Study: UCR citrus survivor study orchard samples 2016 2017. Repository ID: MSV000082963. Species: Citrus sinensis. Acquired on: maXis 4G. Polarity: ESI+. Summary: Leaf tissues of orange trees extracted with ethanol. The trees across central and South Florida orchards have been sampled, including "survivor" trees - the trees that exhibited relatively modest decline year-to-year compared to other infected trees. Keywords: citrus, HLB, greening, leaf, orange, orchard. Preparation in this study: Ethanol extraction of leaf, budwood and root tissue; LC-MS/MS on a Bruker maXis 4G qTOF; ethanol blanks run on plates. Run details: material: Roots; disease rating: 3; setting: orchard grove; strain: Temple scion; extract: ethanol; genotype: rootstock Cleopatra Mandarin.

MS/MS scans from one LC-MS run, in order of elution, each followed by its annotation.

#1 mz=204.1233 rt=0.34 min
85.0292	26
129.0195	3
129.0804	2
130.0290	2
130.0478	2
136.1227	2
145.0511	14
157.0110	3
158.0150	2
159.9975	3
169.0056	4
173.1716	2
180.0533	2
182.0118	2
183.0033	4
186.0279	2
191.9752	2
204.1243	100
The ion is C9H18NO4+.
Peak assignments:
85.0292 = C4H5O2+
145.0511 = C6H9O4+ (loss of C3H9N)
204.1243 = C9H18NO4+ precursor

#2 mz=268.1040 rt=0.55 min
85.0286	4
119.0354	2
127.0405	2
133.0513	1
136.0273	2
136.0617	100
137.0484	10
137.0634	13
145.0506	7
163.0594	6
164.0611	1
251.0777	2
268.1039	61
Adenosine, Nc1ncnc2c1ncn2C1OC(CO)C(O)C1O; C10H13N5O4, [M+H]+. No standard was run. Likely class: Purine nucleosides.
Chance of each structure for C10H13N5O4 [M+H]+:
91% Adenosine, Nc1ncnc2c1ncn2C1OC(CO)C(O)C1O
9% something else
Peak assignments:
85.0286 = C4H5O2+
136.0617 = C5H6N5+ protonated adenine
268.1039 = C10H14N5O4+ precursor

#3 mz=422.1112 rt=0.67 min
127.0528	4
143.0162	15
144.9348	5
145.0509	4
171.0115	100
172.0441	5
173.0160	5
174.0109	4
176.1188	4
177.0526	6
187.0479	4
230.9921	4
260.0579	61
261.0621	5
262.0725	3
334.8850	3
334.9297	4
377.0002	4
Ion C16H24NO10S+, likely [M+H]+ of C16H23NO10S; structure open.
Peak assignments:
143.0162 = C6H7O2S+
145.0509 = C6H9O4+
171.0115 = C7H7O3S+
260.0579 = C10H14NO5S+

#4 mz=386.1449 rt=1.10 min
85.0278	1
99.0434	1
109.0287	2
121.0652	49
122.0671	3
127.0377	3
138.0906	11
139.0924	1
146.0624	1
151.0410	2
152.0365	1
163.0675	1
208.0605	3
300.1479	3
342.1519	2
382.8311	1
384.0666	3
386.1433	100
Ion C17H24NO9+, likely [M+H]+ of C17H23NO9; structure open.
Chance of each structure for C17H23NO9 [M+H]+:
20% NCCc1ccc(OC2OC(COC(=O)CC(=O)O)C(O)C(O)C2O)cc1 (in silico)
80% something else
Peak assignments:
109.0287 = C6H5O2+
121.0652 = C8H9O+
138.0906 = C8H12NO+
208.0605 = C10H10NO4+
386.1433 = C17H24NO9+ precursor

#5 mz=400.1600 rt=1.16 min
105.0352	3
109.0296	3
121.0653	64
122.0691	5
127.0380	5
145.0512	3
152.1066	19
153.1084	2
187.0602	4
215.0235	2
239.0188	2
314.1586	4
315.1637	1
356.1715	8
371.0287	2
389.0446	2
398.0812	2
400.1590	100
Ion C18H26NO9+, likely [M+H]+ of C18H25NO9; structure open. Likely class: Organooxygen compounds.
Chance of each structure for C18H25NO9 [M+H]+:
22% CNCCc1ccc(OC2OC(COC(=O)CC(=O)O)C(O)C(O)C2O)cc1 (in silico)
78% something else
Peak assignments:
121.0653 = C8H9O+
127.0380 = C6H7O3+
145.0512 = C6H9O4+
152.1066 = C9H14NO+
187.0602 = C8H11O5+
314.1586 = C15H24NO6+ (loss of C3H2O3)
356.1715 = C17H26NO7+ (loss of CO2)
400.1590 = C18H26NO9+ precursor

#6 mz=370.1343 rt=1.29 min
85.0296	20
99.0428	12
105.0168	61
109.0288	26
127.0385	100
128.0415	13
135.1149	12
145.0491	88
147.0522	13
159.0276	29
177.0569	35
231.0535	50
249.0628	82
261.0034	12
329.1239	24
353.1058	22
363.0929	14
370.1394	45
Ion C13H24NO11+, likely [M+NH4]+ of C13H20O11; structure open.
Peak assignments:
85.0296 = C4H5O2+
109.0288 = C6H5O2+
127.0385 = C6H7O3+
145.0491 = C6H9O4+
249.0628 = C9H13O8+
353.1058 = C13H21O11+ (loss of NH3)
370.1394 = C13H24NO11+ precursor

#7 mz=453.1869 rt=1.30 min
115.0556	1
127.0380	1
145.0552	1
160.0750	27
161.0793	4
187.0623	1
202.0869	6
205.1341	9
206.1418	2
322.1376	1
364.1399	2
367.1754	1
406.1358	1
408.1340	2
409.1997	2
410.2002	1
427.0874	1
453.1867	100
Ion C21H29N2O9+, likely [M+H]+ of C21H28N2O9; structure open.
Chance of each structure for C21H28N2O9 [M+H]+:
12% CN(C)CCc1c[nH]c2ccc(OC3OC(COC(=O)CC(=O)O)C(O)C(O)C3O)cc12 (in silico)
6% CN(C)CCc1c[nH]c2cccc(OC3OC(COC(=O)CC(=O)O)C(O)C(O)C3O)c12 (in silico)
82% something else
Peak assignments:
115.0556 = C9H7+
127.0380 = C6H7O3+
160.0750 = C10H10NO+
202.0869 = C12H12NO2+
205.1341 = C12H17N2O+
364.1399 = C18H22NO7+ (loss of C3H7NO2)
409.1997 = C20H29N2O7+ (loss of CO2)
453.1867 = C21H29N2O9+ precursor

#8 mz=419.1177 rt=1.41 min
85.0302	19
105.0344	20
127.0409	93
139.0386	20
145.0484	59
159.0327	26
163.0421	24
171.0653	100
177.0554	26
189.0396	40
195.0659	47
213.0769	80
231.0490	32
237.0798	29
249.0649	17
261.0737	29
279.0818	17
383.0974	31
Ion C17H23O12+, likely [M+H]+ of C17H22O12; structure open.
Chance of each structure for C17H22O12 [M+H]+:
10% COc1cc(OC2OC(COC(=O)CC(=O)O)C(O)C(O)C2O)cc(OC)c1O (in silico)
3% COc1cc(OC2OC(COC(=O)CC(=O)O)C(O)C(O)C2O)cc(O)c1OC (in silico)
87% something else
Peak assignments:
105.0344 = C7H5O+
139.0386 = C7H7O3+
145.0484 = C6H9O4+
171.0653 = C8H11O4+
177.0554 = C10H9O3+
189.0396 = C7H9O6+
195.0659 = C10H11O4+
213.0769 = C10H13O5+
231.0490 = C9H11O7+
383.0974 = C17H19O10+ (loss of 2 H2O)

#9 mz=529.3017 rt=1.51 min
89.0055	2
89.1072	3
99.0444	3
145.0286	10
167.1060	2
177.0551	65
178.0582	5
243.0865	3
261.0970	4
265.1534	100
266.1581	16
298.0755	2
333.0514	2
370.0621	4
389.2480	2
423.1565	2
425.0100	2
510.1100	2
The ion is C28H41N4O6+. Likely class: Cinnamic acids and derivatives.
Peak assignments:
145.0286 = C9H5O2+
177.0551 = C10H9O3+
261.0970 = C12H13N4O3+

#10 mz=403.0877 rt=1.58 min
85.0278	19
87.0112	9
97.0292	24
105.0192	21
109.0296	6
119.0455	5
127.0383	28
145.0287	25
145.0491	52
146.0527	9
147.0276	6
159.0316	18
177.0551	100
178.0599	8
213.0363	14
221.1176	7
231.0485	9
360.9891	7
Ion C16H19O12+, likely [M+H]+ of C16H18O12; structure open.
Peak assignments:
85.0278 = C4H5O2+
97.0292 = C5H5O2+
105.0192 = C3H5O4+
109.0296 = C6H5O2+
127.0383 = C6H7O3+
145.0287 = C9H5O2+
145.0491 = C6H9O4+
177.0551 = C10H9O3+
231.0485 = C9H11O7+

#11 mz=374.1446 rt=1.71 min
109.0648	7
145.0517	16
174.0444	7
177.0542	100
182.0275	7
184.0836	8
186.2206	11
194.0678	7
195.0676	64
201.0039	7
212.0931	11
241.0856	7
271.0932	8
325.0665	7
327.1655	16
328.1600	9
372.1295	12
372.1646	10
The ion is C16H24NO9+.
Peak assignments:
109.0648 = C7H9O+
177.0542 = C10H9O3+
194.0678 = C6H12NO6+
201.0039 = C7H5O7+
212.0931 = C10H14NO4+
241.0856 = C15H13O3+

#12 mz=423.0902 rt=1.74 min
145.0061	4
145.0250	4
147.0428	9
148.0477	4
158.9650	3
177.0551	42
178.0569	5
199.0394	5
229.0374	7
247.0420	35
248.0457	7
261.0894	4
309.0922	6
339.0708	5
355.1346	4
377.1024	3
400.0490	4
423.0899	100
The ion is C17H20NaO11+.
Chance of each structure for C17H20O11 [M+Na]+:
20% COc1cc(C=CC(=O)OC(C(=O)O)C(O)C(OC)C(O)C(=O)O)ccc1O
80% something else
Peak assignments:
145.0250 = C7H6NaO2+
147.0428 = C7H8NaO2+
177.0551 = C10H9O3+
199.0394 = C12H7O3+
247.0420 = C7H12NaO8+
423.0899 = C17H20NaO11+ precursor

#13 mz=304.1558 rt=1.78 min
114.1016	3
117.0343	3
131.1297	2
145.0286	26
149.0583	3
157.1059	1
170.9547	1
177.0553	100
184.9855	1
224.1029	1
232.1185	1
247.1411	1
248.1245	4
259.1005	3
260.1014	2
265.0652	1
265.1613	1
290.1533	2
The ion is C17H22NO4+.
Peak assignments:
145.0286 = C9H5O2+
177.0553 = C10H9O3+

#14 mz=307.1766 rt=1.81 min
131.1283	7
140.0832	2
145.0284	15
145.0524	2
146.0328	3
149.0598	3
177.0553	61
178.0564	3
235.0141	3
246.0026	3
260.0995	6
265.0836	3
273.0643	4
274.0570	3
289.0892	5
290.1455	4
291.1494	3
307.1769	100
Ion C15H23N4O3+, likely [M+H]+ of C15H22N4O3; structure open. Likely class: Cinnamic acids and derivatives.
Chance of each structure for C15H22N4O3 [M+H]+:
14% Feruloyl agmatine, COc1cc(C=CC(=O)NCCCCNC(=N)N)ccc1O
86% something else
Peak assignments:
131.1283 = C5H15N4+
140.0832 = C6H10N3O+
145.0284 = C9H5O2+
149.0598 = C9H9O2+
177.0553 = C10H9O3+
307.1769 = C15H23N4O3+ precursor

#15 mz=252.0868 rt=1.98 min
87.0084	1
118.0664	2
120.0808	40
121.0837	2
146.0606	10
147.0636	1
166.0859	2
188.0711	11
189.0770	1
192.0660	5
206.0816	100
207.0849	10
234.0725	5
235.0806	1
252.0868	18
The ion is C12H14NO5+. Likely class: Carboxylic acids and derivatives.
Peak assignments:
120.0808 = C8H10N+
146.0606 = C9H8NO+
188.0711 = C11H10NO2+ (loss of CH2O2 + H2O)
192.0660 = C10H10NO3+ (loss of C2H4O2)
206.0816 = C11H12NO3+ (loss of CH2O2)
252.0868 = C12H14NO5+ precursor

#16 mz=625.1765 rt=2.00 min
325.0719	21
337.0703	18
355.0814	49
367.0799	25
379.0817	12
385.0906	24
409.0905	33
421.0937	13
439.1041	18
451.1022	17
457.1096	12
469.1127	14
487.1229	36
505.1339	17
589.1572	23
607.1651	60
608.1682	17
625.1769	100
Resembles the [M+H]+ spectrum of 5,7-dihydroxy-3-(4-hydroxyphenyl)-6,8-bis[3,4,5-trihydroxy-6-(hydroxymethyl)oxan-2-yl]chromen-4-one (O=c1c(-c2ccc(O)cc2)coc2c(C3OC(CO)C(O)C(O)C3O)c(O)c(C3OC(CO)C(O)C(O)C3O)c(O)c12, m/z 595.1657); the precursor differs by +CH2O. 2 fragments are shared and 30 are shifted. So [M+H]+ of C28H32O16. The link is tentative.
Peak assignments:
325.0719 = C18H13O6+
337.0703 = C19H13O6+
355.0814 = C19H15O7+
367.0799 = C20H15O7+
385.0906 = C20H17O8+
487.1229 = C24H23O11+
505.1339 = C24H25O12+
589.1572 = C28H29O14+ (loss of 2 H2O)
607.1651 = C28H31O15+ (loss of H2O)
625.1769 = C28H33O16+ precursor

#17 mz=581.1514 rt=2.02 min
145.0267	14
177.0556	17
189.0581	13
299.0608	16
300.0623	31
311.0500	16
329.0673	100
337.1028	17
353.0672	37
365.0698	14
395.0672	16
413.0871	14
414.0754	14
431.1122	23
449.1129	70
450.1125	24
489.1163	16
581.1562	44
The ion is C26H29O15+.
Peak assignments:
177.0556 = C10H9O3+
299.0608 = C9H15O11+
329.0673 = C17H13O7+
353.0672 = C19H13O7+
365.0698 = C13H17O12+
413.0871 = C21H17O9+
431.1122 = C25H19O7+
581.1562 = C26H29O15+ precursor

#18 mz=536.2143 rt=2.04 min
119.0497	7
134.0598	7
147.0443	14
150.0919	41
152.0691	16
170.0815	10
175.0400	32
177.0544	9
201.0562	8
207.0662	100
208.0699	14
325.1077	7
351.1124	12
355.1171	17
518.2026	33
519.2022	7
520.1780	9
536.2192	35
Ion C26H34NO11+, likely [M+H]+ of C26H33NO11; structure open. Likely class: Cinnamic acids and derivatives.
Chance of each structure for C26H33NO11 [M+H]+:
14% CNCC(O)c1ccc(OC2OC(COC(=O)C=Cc3cc(OC)c(O)c(OC)c3)C(O)C(O)C2O)cc1 (in silico)
86% something else
Peak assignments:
119.0497 = C8H7O+
134.0598 = C8H8NO+
147.0443 = C9H7O2+
150.0919 = C9H12NO+
170.0815 = C8H12NO3+
175.0400 = C10H7O3+
177.0544 = C10H9O3+
201.0562 = C12H9O3+
207.0662 = C11H11O4+
325.1077 = C19H17O5+
355.1171 = C20H19O6+
518.2026 = C26H32NO10+ (loss of H2O)
520.1780 = C25H30NO11+ (loss of CH4)
536.2192 = C26H34NO11+ precursor

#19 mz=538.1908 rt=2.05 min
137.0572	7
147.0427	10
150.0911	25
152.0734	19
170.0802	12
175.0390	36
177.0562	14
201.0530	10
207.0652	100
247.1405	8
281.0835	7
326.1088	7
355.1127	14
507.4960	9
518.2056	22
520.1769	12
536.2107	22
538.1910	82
Ion C25H32NO12+, likely [M+H]+ of C25H31NO12; structure open.
Chance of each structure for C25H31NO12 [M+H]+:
18% COc1cc(C=CC(=O)OCC2OC(OCc3cnc(C)c(O)c3CO)C(O)C(O)C2O)cc(OC)c1O (in silico)
82% something else
Peak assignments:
150.0911 = C9H12NO+
170.0802 = C8H12NO3+
175.0390 = C10H7O3+
177.0562 = C10H9O3+
207.0652 = C11H11O4+
326.1088 = C11H20NO10+
538.1910 = C25H32NO12+ precursor

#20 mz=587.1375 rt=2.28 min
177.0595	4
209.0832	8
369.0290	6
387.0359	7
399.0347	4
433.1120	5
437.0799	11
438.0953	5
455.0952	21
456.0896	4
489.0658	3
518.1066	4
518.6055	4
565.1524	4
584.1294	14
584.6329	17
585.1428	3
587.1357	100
Ion C26H28NaO14+, likely [M+Na]+ of C26H28O14; structure open.
Peak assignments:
455.0952 = C21H20NaO10+
587.1357 = C26H28NaO14+ precursor
